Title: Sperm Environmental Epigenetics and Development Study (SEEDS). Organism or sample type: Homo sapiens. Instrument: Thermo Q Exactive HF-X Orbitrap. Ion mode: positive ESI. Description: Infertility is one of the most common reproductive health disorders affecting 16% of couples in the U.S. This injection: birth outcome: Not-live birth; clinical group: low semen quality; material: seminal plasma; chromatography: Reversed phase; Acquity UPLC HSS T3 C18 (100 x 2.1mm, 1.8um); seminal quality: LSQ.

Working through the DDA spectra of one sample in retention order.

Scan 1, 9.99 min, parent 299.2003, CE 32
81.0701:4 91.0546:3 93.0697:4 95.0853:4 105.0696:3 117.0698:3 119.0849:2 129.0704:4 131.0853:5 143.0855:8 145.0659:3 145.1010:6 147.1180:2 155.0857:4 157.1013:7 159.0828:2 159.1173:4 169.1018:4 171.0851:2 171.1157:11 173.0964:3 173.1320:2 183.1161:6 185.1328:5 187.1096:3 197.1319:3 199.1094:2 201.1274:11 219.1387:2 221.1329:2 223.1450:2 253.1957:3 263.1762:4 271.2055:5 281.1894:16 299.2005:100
Ion formula C20H27O2+; adduct and structure open. Confidence 1.00.
Peak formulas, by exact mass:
  299.2005 precursor
  281.1894 C20H25O+
  271.2055 C19H27O+
  253.1957 C19H25+
  221.1329 C17H17+
  219.1387 C14H19O2+
  201.1274 C14H17O+
  197.1319 C15H17+
  185.1328 C14H17+
  183.1161 C14H15+
  173.1320 C13H17+
  173.0964 C12H13O+
  169.1018 C13H13+
  159.1173 C12H15+
  157.1013 C12H13+
  155.0857 C12H11+
  145.1010 C11H13+
  145.0659 C10H9O+
  143.0855 C11H11+
  131.0853 C10H11+
  129.0704 C10H9+
  119.0849 C9H11+
  117.0698 C9H9+
  105.0696 C8H9+
  95.0853 C7H11+
  93.0697 C7H9+
  91.0546 C7H7+
  81.0701 C6H9+
Chance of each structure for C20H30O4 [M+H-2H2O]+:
  Prostaglandin J2, CCCCCC(O)C=CC1C(=O)C=CC1CC=CCCCC(=O)O 12%
  none of these 88%

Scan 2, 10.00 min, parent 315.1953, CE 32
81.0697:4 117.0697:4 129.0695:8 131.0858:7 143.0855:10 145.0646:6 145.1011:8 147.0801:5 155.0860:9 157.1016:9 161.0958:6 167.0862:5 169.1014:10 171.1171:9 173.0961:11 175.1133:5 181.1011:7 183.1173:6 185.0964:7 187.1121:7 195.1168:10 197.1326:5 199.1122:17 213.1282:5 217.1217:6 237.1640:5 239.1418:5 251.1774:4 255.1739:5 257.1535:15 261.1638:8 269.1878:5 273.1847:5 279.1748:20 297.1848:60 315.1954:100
Level 3: related to the [M+H]+ ion of 3,8,12,16-tetramethyl-7,18-dioxatricyclo[13.3.0.06,8]octadeca-2,11,15-trien-17-one, CC1=CCCC2(C)OC2CCC(C)=CC2OC(=O)C(C)=C2CC1, with -H2 (-2.0157 Da). Formula C20H26O3, [M+H]+. The formula is firmer than the structure.
Peak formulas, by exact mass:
  315.1954 precursor
  297.1848 C20H25O2+
  279.1748 C20H23O+
  261.1638 C20H21+
  255.1739 C18H23O+
  199.1122 C14H15O+
  197.1326 C15H17+
  195.1168 C15H15+
  187.1121 C13H15O+
  183.1173 C14H15+
  181.1011 C14H13+
  173.0961 C12H13O+
  171.1171 C13H15+
  169.1014 C13H13+
  161.0958 C11H13O+
  157.1016 C12H13+
  155.0860 C12H11+
  147.0801 C10H11O+
  145.1011 C11H13+
  145.0646 C10H9O+
  143.0855 C11H11+
  131.0858 C10H11+
  129.0695 C10H9+
  117.0697 C9H9+
  81.0697 C6H9+

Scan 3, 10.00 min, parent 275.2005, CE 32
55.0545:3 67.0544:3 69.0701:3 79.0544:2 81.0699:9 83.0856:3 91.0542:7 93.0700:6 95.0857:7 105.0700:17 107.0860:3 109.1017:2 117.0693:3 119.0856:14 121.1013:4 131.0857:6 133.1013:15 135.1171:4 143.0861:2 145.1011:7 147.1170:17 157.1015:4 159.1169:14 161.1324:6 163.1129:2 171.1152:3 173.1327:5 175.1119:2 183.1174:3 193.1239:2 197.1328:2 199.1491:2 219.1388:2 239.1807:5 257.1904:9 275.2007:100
Ion formula C18H27O2+; adduct and structure open. Confidence 1.00.
Peak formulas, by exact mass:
  275.2007 precursor
  257.1904 C18H25O+
  239.1807 C18H23+
  219.1388 C14H19O2+
  199.1491 C15H19+
  197.1328 C15H17+
  175.1119 C12H15O+
  173.1327 C13H17+
  163.1129 C11H15O+
  161.1324 C12H17+
  159.1169 C12H15+
  157.1015 C12H13+
  147.1170 C11H15+
  145.1011 C11H13+
  143.0861 C11H11+
  135.1171 C10H15+
  133.1013 C10H13+
  131.0857 C10H11+
  121.1013 C9H13+
  119.0856 C9H11+
  117.0693 C9H9+
  109.1017 C8H13+
  107.0860 C8H11+
  105.0700 C8H9+
  95.0857 C7H11+
  93.0700 C7H9+
  91.0542 C7H7+
  83.0856 C6H11+
  81.0699 C6H9+
  79.0544 C6H7+
  69.0701 C5H9+
  67.0544 C5H7+
  55.0545 C4H7+

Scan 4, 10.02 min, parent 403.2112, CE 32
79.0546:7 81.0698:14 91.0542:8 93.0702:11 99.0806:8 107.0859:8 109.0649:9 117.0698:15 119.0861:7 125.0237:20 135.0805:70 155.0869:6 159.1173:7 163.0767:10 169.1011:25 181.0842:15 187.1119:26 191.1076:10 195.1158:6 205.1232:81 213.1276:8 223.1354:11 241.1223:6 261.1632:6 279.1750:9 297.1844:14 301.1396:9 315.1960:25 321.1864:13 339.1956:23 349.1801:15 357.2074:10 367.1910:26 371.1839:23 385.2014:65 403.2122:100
Ion formula C23H31O6+; adduct and structure open. Confidence 0.96.
Peak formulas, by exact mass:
  403.2122 precursor
  385.2014 C23H29O5+
  367.1910 C23H27O4+
  357.2074 C22H29O4+
  349.1801 C23H25O3+
  339.1956 C22H27O3+
  321.1864 C22H25O2+
  315.1960 C20H27O3+
  297.1844 C20H25O2+
  279.1750 C20H23O+
  261.1632 C20H21+
  241.1223 C16H17O2+
  213.1276 C15H17O+
  205.1232 C13H17O2+
  191.1076 C12H15O2+
  187.1119 C13H15O+
  169.1011 C13H13+
  159.1173 C12H15+
  135.0805 C9H11O+
  125.0237 C6H5O3+
  119.0861 C9H11+
  117.0698 C9H9+
  109.0649 C7H9O+
  107.0859 C8H11+
  99.0806 C6H11O+
  93.0702 C7H9+
  91.0542 C7H7+
  81.0698 C6H9+
  79.0546 C6H7+

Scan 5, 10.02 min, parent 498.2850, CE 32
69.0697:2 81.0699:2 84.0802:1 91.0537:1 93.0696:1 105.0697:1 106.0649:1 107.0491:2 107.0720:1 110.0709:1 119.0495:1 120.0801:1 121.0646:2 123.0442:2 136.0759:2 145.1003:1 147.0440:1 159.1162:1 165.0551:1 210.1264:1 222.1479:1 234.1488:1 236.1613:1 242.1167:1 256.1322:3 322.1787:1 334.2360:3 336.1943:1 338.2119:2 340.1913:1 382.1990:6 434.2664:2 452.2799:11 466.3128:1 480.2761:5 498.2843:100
Ion formula C29H40NO6+; adduct and structure open. Confidence 0.99.
Peak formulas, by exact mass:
  498.2843 precursor
  480.2761 C29H38NO5+
  452.2799 C28H38NO4+
  434.2664 C25H38O6+•
  340.1913 C21H26NO3+
  338.2119 C22H28NO2+
  234.1488 C14H20NO2+
  165.0551 C9H9O3+
  159.1162 C12H15+
  147.0440 C9H7O2+
  136.0759 C8H10NO+
  123.0442 C7H7O2+
  121.0646 C8H9O+
  120.0801 C8H10N+
  119.0495 C8H7O+
  107.0491 C7H7O+
  106.0649 C7H8N+
  105.0697 C8H9+
  93.0696 C7H9+
  91.0537 C7H7+
  84.0802 C5H10N+
  81.0699 C6H9+
  69.0697 C5H9+

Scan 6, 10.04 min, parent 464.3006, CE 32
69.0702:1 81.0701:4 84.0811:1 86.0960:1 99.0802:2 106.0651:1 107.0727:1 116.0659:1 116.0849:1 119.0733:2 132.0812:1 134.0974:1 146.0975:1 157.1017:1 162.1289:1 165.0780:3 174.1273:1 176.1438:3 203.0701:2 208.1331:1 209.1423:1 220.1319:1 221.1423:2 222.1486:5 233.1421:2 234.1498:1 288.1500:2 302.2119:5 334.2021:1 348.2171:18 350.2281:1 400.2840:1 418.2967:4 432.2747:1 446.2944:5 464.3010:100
Ion formula C26H42NO6+; adduct and structure open. Possibly formed in the source. Confidence 0.97.
Peak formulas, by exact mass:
  464.3010 precursor
  418.2967 C25H40NO4+
  400.2840 C25H38NO3+
  348.2171 C20H30NO4+
  334.2021 C19H28NO4+
  302.2119 C19H28NO2+
  234.1498 C14H20NO2+
  222.1486 C13H20NO2+
  208.1331 C12H18NO2+
  203.0701 C12H11O3+
  176.1438 C12H18N+
  165.0780 C9H11NO2+•
  132.0812 C9H10N+
  119.0733 C8H9N+•
  106.0651 C7H8N+
  99.0802 C6H11O+
  86.0960 C5H12N+
  81.0701 C6H9+

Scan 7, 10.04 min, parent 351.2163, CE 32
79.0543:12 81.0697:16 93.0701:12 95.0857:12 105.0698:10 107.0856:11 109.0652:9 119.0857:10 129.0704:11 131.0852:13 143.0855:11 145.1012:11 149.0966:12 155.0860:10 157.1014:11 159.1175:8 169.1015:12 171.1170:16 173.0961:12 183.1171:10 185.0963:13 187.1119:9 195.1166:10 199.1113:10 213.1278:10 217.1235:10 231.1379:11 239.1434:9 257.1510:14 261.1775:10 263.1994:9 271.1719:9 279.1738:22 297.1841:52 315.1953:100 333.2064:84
Likely formula C20H30O5 ([M+H]+, ion C20H31O5+). Confidence 0.75.
Peak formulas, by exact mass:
  333.2064 C20H29O4+
  315.1953 C20H27O3+
  297.1841 C20H25O2+
  279.1738 C20H23O+
  239.1434 C17H19O+
  231.1379 C15H19O2+
  217.1235 C14H17O2+
  187.1119 C13H15O+
  185.0963 C13H13O+
  183.1171 C14H15+
  173.0961 C12H13O+
  171.1170 C13H15+
  169.1015 C13H13+
  159.1175 C12H15+
  157.1014 C12H13+
  155.0860 C12H11+
  149.0966 C10H13O+
  145.1012 C11H13+
  143.0855 C11H11+
  131.0852 C10H11+
  129.0704 C10H9+
  119.0857 C9H11+
  109.0652 C7H9O+
  107.0856 C8H11+
  105.0698 C8H9+
  95.0857 C7H11+
  93.0701 C7H9+
  81.0697 C6H9+
  79.0543 C6H7+

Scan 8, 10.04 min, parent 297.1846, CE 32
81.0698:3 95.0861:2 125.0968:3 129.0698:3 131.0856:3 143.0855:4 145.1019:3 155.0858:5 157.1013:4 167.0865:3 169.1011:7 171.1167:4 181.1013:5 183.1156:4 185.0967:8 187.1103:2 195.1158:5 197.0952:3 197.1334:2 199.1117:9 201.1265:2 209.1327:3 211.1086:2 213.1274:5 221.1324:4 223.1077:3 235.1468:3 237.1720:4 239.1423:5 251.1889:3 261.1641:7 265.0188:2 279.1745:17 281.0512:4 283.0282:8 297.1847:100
Ion formula C20H25O2+; adduct and structure open. Confidence 1.00.
Peak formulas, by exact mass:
  297.1847 precursor
  279.1745 C20H23O+
  261.1641 C20H21+
  239.1423 C17H19O+
  221.1324 C17H17+
  213.1274 C15H17O+
  209.1327 C16H17+
  199.1117 C14H15O+
  197.1334 C15H17+
  185.0967 C13H13O+
  181.1013 C14H13+
  171.1167 C13H15+
  169.1011 C13H13+
  167.0865 C13H11+
  157.1013 C12H13+
  155.0858 C12H11+
  145.1019 C11H13+
  143.0855 C11H11+
  131.0856 C10H11+
  129.0698 C10H9+
  125.0968 C8H13O+
  95.0861 C7H11+
  81.0698 C6H9+

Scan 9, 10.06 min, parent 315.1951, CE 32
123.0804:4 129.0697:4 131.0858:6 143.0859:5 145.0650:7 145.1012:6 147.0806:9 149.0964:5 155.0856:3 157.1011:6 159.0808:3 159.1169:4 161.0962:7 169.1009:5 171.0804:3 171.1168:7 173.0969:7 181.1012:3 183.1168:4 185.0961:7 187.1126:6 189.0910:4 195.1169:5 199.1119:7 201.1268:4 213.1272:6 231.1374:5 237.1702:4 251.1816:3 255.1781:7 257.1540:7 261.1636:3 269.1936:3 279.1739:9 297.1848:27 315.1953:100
Ion formula C20H27O3+; adduct and structure open. Confidence 1.00.
Peak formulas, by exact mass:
  315.1953 precursor
  297.1848 C20H25O2+
  279.1739 C20H23O+
  261.1636 C20H21+
  257.1540 C17H21O2+
  231.1374 C15H19O2+
  213.1272 C15H17O+
  201.1268 C14H17O+
  199.1119 C14H15O+
  195.1169 C15H15+
  189.0910 C12H13O2+
  187.1126 C13H15O+
  185.0961 C13H13O+
  183.1168 C14H15+
  181.1012 C14H13+
  173.0969 C12H13O+
  171.1168 C13H15+
  171.0804 C12H11O+
  169.1009 C13H13+
  161.0962 C11H13O+
  159.1169 C12H15+
  159.0808 C11H11O+
  157.1011 C12H13+
  155.0856 C12H11+
  149.0964 C10H13O+
  147.0806 C10H11O+
  145.1012 C11H13+
  145.0650 C10H9O+
  143.0859 C11H11+
  131.0858 C10H11+
  129.0697 C10H9+
  123.0804 C8H11O+

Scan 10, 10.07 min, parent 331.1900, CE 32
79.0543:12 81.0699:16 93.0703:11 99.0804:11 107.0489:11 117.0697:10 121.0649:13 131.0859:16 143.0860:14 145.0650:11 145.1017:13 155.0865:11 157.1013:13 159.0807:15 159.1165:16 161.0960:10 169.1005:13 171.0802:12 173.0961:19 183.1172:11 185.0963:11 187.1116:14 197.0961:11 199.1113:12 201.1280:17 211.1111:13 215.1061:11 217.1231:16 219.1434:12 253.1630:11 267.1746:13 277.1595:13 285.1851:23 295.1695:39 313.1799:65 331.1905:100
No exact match. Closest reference: prostaglandin J2, CCCCCC(O)C=CC1=C(C=CCCCCC(=O)O)CCC1=O ([M+H-H2O]+ 317.2111), shifted by +13.9793 (+O -H2). Ion formula C20H27O4+. Treat the relationship as a lead only.
Peak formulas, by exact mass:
  331.1905 precursor
  313.1799 C20H25O3+
  295.1695 C20H23O2+
  285.1851 C19H25O2+
  267.1746 C19H23O+
  215.1061 C14H15O2+
  211.1111 C15H15O+
  201.1280 C14H17O+
  197.0961 C14H13O+
  187.1116 C13H15O+
  185.0963 C13H13O+
  183.1172 C14H15+
  173.0961 C12H13O+
  171.0802 C12H11O+
  169.1005 C13H13+
  159.0807 C11H11O+
  157.1013 C12H13+
  155.0865 C12H11+
  145.1017 C11H13+
  145.0650 C10H9O+
  143.0860 C11H11+
  131.0859 C10H11+
  121.0649 C8H9O+
  117.0697 C9H9+
  107.0489 C7H7O+
  93.0703 C7H9+
  81.0699 C6H9+
  79.0543 C6H7+

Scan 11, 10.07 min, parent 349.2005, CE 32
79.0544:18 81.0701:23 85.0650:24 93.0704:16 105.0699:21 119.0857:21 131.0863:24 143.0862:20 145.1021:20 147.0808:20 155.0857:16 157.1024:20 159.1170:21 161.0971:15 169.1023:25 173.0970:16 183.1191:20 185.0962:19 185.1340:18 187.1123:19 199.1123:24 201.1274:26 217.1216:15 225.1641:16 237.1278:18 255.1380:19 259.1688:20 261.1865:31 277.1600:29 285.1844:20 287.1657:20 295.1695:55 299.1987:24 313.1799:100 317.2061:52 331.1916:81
Ion formula C20H29O5+; adduct and structure open. Confidence 1.00.
Peak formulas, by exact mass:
  331.1916 C20H27O4+
  313.1799 C20H25O3+
  295.1695 C20H23O2+
  285.1844 C19H25O2+
  277.1600 C20H21O+
  259.1688 C17H23O2+
  255.1380 C17H19O2+
  237.1278 C17H17O+
  225.1641 C17H21+
  217.1216 C14H17O2+
  201.1274 C14H17O+
  199.1123 C14H15O+
  187.1123 C13H15O+
  185.0962 C13H13O+
  173.0970 C12H13O+
  169.1023 C13H13+
  161.0971 C11H13O+
  159.1170 C12H15+
  155.0857 C12H11+
  147.0808 C10H11O+
  145.1021 C11H13+
  143.0862 C11H11+
  131.0863 C10H11+
  119.0857 C9H11+
  105.0699 C8H9+
  93.0704 C7H9+
  85.0650 C5H9O+
  81.0701 C6H9+
  79.0544 C6H7+

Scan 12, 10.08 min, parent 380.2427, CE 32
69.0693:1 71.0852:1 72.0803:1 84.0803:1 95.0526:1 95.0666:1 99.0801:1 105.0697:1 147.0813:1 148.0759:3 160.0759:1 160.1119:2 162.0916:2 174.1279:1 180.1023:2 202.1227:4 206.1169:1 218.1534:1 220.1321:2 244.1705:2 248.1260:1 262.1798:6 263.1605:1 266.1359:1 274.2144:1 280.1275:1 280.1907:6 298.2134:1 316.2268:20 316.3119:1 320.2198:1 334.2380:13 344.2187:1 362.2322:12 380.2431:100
Ion formula C21H34NO5+; adduct and structure open. Confidence 0.99.
Peak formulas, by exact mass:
  380.2431 precursor
  362.2322 C21H32NO4+
  334.2380 C20H32NO3+
  316.2268 C20H30NO2+
  280.1907 C16H26NO3+
  262.1798 C16H24NO2+
  244.1705 C16H22NO+
  218.1534 C14H20NO+
  206.1169 C12H16NO2+
  202.1227 C13H16NO+
  180.1023 C10H14NO2+
  174.1279 C12H16N+
  162.0916 C10H12NO+
  160.1119 C11H14N+
  160.0759 C10H10NO+
  148.0759 C9H10NO+
  105.0697 C8H9+
  99.0801 C6H11O+
  84.0803 C5H10N+
  72.0803 C4H10N+
  71.0852 C5H11+

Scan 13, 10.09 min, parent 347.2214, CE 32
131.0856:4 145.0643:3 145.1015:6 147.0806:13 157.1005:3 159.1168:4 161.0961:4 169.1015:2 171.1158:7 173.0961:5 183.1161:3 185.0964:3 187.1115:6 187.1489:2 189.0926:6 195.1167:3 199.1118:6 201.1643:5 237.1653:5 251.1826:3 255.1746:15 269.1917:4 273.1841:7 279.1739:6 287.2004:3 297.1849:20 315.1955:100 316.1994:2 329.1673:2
Ion formula C21H31O4+; adduct and structure open. Confidence 1.00.
Peak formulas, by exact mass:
  315.1955 C20H27O3+
  297.1849 C20H25O2+
  279.1739 C20H23O+
  255.1746 C18H23O+
  201.1643 C15H21+
  199.1118 C14H15O+
  187.1115 C13H15O+
  173.0961 C12H13O+
  161.0961 C11H13O+
  159.1168 C12H15+
  147.0806 C10H11O+
  145.1015 C11H13+
  131.0856 C10H11+

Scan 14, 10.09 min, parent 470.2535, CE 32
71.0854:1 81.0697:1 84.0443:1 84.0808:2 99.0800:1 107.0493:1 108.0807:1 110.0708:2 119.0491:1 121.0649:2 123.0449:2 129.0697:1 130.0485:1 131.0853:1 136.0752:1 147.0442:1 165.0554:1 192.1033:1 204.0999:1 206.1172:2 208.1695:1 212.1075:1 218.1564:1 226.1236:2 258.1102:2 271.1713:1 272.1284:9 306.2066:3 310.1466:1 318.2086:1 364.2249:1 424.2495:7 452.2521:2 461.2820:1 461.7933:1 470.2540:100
Ion formula C27H36NO6+; adduct and structure open. Confidence 0.99.
Peak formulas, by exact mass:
  470.2540 precursor
  424.2495 C26H34NO4+
  364.2249 C21H32O5+•
  306.2066 C18H28NO3+
  272.1284 C16H18NO3+
  258.1102 C12H18O6+•
  226.1236 C15H16NO+
  212.1075 C14H14NO+
  208.1695 C13H22NO+
  206.1172 C12H16NO2+
  165.0554 C9H9O3+
  147.0442 C9H7O2+
  136.0752 C8H10NO+
  131.0853 C10H11+
  129.0697 C10H9+
  123.0449 C7H7O2+
  121.0649 C8H9O+
  119.0491 C8H7O+
  108.0807 C7H10N+
  107.0493 C7H7O+
  99.0800 C6H11O+
  84.0808 C5H10N+
  84.0443 C4H6NO+
  81.0697 C6H9+
  71.0854 C5H11+

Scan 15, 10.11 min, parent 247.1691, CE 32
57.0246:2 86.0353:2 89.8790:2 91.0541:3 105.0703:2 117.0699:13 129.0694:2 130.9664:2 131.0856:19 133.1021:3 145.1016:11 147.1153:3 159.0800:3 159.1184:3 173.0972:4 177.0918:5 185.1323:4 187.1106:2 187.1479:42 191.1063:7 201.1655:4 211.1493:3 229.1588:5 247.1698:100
Ion formula C16H23O2+; adduct and structure open. Confidence 1.00.
Peak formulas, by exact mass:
  247.1698 precursor
  229.1588 C16H21O+
  211.1493 C16H19+
  191.1063 C12H15O2+
  187.1479 C14H19+
  185.1323 C14H17+
  177.0918 C11H13O2+
  173.0972 C12H13O+
  159.0800 C11H11O+
  145.1016 C11H13+
  133.1021 C10H13+
  131.0856 C10H11+
  129.0694 C10H9+
  117.0699 C9H9+
  105.0703 C8H9+
  91.0541 C7H7+

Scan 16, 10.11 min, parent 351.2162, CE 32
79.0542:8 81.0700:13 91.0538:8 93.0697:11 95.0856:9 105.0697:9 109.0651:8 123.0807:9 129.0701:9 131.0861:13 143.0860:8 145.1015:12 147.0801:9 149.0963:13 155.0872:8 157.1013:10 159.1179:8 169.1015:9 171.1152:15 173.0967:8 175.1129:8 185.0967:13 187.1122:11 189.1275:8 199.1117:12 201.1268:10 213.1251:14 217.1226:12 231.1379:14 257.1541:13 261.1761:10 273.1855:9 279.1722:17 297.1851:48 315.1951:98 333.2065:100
Ion formula C20H31O5+; adduct and structure open. Confidence 1.00.
Peak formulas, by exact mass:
  333.2065 C20H29O4+
  315.1951 C20H27O3+
  297.1851 C20H25O2+
  273.1855 C18H25O2+
  257.1541 C17H21O2+
  231.1379 C15H19O2+
  217.1226 C14H17O2+
  201.1268 C14H17O+
  189.1275 C13H17O+
  187.1122 C13H15O+
  185.0967 C13H13O+
  173.0967 C12H13O+
  169.1015 C13H13+
  159.1179 C12H15+
  157.1013 C12H13+
  149.0963 C10H13O+
  147.0801 C10H11O+
  145.1015 C11H13+
  143.0860 C11H11+
  131.0861 C10H11+
  129.0701 C10H9+
  123.0807 C8H11O+
  109.0651 C7H9O+
  105.0697 C8H9+
  95.0856 C7H11+
  93.0697 C7H9+
  91.0538 C7H7+
  81.0700 C6H9+
  79.0542 C6H7+

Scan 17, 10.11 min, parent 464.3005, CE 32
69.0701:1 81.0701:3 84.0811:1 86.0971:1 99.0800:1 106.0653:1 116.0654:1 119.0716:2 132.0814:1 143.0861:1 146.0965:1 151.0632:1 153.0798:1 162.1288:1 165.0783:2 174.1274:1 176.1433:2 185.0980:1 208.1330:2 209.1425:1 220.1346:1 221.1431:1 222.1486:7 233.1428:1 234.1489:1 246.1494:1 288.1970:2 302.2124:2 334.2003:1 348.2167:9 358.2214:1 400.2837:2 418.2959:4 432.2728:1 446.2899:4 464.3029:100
Ion formula C26H42NO6+; adduct and structure open. Possibly formed in the source. Confidence 0.99.
Peak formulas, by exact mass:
  464.3029 precursor
  446.2899 C26H40NO5+
  418.2959 C25H40NO4+
  400.2837 C25H38NO3+
  348.2167 C20H30NO4+
  302.2124 C19H28NO2+
  288.1970 C18H26NO2+
  246.1494 C15H20NO2+
  234.1489 C14H20NO2+
  222.1486 C13H20NO2+
  208.1330 C12H18NO2+
  176.1433 C12H18N+
  174.1274 C12H16N+
  165.0783 C9H11NO2+•
  162.1288 C11H16N+
  146.0965 C10H12N+
  143.0861 C11H11+
  132.0814 C9H10N+
  106.0653 C7H8N+
  99.0800 C6H11O+
  86.0971 C5H12N+
  84.0811 C5H10N+
  81.0701 C6H9+
  69.0701 C5H9+

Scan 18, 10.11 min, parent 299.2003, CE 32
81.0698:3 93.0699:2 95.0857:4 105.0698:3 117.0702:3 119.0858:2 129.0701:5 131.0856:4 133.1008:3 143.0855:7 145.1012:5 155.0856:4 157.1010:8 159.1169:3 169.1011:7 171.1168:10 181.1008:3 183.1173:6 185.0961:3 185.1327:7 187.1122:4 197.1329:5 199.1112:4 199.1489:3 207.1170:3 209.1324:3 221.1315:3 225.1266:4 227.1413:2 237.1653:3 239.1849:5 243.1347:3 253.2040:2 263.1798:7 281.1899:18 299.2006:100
Ion formula C20H27O2+; adduct and structure open. Confidence 1.00.
Peak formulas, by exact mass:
  299.2006 precursor
  281.1899 C20H25O+
  263.1798 C20H23+
  225.1266 C16H17O+
  209.1324 C16H17+
  199.1489 C15H19+
  199.1112 C14H15O+
  197.1329 C15H17+
  187.1122 C13H15O+
  185.1327 C14H17+
  185.0961 C13H13O+
  183.1173 C14H15+
  181.1008 C14H13+
  171.1168 C13H15+
  169.1011 C13H13+
  159.1169 C12H15+
  157.1010 C12H13+
  155.0856 C12H11+
  145.1012 C11H13+
  143.0855 C11H11+
  133.1008 C10H13+
  131.0856 C10H11+
  129.0701 C10H9+
  119.0858 C9H11+
  117.0702 C9H9+
  105.0698 C8H9+
  95.0857 C7H11+
  93.0699 C7H9+
  81.0698 C6H9+
